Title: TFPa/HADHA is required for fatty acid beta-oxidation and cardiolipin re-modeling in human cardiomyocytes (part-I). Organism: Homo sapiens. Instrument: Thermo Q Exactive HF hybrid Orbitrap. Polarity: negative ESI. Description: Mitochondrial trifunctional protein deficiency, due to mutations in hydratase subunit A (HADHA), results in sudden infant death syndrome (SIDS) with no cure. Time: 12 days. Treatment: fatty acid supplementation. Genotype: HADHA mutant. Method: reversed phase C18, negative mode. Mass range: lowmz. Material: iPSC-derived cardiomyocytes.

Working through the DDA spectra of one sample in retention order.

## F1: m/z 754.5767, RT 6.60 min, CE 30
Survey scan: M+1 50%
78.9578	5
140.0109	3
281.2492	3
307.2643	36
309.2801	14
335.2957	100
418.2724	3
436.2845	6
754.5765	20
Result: Ion C43H81NO7P-, likely [M-H]- of C43H82NO7P; structure open.

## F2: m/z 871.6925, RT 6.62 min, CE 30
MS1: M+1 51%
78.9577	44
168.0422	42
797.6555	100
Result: Ion C49H96N2O8P-, likely [M+CH3COO]- of C47H93N2O6P; structure open. Class: Sphingolipids.

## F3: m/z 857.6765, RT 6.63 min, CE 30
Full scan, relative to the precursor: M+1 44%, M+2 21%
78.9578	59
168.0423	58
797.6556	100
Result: [M+HCOO]- of SM 42:2;O2, C47H93N2O6P.

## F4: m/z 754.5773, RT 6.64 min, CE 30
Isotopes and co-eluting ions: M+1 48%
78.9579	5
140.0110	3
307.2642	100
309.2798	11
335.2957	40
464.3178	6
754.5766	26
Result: Ion C43H81NO7P-, likely [M-H]- of C43H82NO7P; structure open.

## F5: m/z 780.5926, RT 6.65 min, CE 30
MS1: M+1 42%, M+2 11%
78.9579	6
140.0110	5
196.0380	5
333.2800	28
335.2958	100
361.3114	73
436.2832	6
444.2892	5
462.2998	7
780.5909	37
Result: Ion C45H83NO7P-, likely [M-H]- of C45H84NO7P; structure open.

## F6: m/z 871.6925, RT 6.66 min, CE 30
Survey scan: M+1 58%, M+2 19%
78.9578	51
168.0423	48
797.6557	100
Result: Ion C49H96N2O8P-, likely [M+CH3COO]- of C47H93N2O6P; structure open. Class: Sphingolipids.

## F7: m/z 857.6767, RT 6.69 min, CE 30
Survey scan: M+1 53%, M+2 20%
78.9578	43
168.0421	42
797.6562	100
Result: Level 3: SM 42:2;O2 | C47H93N2O6P | [M+HCOO]-.

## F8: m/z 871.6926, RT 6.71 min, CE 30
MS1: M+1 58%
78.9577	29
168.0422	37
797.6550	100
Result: Ion C49H96N2O8P-, likely [M+CH3COO]- of C47H93N2O6P; structure open.

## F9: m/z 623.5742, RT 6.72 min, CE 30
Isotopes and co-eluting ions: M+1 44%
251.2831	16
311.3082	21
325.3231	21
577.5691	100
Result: The ion is C38H75N2O4-.

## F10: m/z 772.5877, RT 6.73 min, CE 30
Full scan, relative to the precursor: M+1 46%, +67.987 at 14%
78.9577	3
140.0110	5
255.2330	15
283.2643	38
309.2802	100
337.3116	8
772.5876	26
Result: Level 3: PE 18:0_20:1 | C43H84NO8P | [M-H]-.

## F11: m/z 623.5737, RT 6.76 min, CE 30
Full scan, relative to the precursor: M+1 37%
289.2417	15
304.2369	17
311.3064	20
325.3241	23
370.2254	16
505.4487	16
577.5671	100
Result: The ion is C38H75N2O4-.

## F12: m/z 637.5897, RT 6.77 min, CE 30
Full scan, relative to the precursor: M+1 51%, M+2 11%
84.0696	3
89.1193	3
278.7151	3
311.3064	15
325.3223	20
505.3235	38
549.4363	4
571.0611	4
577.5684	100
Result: The ion is C39H77N2O4-.

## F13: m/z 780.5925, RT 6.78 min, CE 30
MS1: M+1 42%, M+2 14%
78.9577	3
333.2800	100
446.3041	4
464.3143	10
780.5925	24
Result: Ion C45H83NO7P-, likely [M-H]- of C45H84NO7P; structure open.

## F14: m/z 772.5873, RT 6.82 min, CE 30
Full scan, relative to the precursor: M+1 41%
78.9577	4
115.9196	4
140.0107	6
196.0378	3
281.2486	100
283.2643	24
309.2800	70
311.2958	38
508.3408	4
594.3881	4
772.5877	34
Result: Lipid: PE 38:1 (C43H84NO8P, [M-H]-).

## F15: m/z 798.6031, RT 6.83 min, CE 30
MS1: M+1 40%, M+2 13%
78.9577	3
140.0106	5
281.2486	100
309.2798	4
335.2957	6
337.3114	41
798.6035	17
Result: PE 18:1_22:1, C45H86NO8P, [M-H]-; phosphatidylethanolamine by its class-specific fragments.

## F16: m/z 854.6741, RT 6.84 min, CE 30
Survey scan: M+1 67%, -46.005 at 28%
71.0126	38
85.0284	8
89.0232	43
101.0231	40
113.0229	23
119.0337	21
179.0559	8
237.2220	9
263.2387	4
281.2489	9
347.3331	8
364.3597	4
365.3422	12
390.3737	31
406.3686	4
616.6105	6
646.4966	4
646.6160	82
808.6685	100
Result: The ion is C49H92NO10-.

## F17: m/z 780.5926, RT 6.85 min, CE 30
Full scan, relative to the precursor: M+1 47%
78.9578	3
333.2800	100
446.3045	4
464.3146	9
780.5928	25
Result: Ion C45H83NO7P-, likely [M-H]- of C45H84NO7P; structure open. Class: Glycerophospholipids.

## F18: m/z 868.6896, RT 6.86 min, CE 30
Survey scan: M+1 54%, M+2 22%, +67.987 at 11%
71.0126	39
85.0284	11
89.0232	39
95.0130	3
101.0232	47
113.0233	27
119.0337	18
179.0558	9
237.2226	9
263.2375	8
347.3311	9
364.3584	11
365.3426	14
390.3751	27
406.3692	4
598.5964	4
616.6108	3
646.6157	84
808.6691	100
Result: Ion C50H94NO10-, likely [M+CH3COO]- of C48H91NO8; structure open. Class: Sphingolipids.
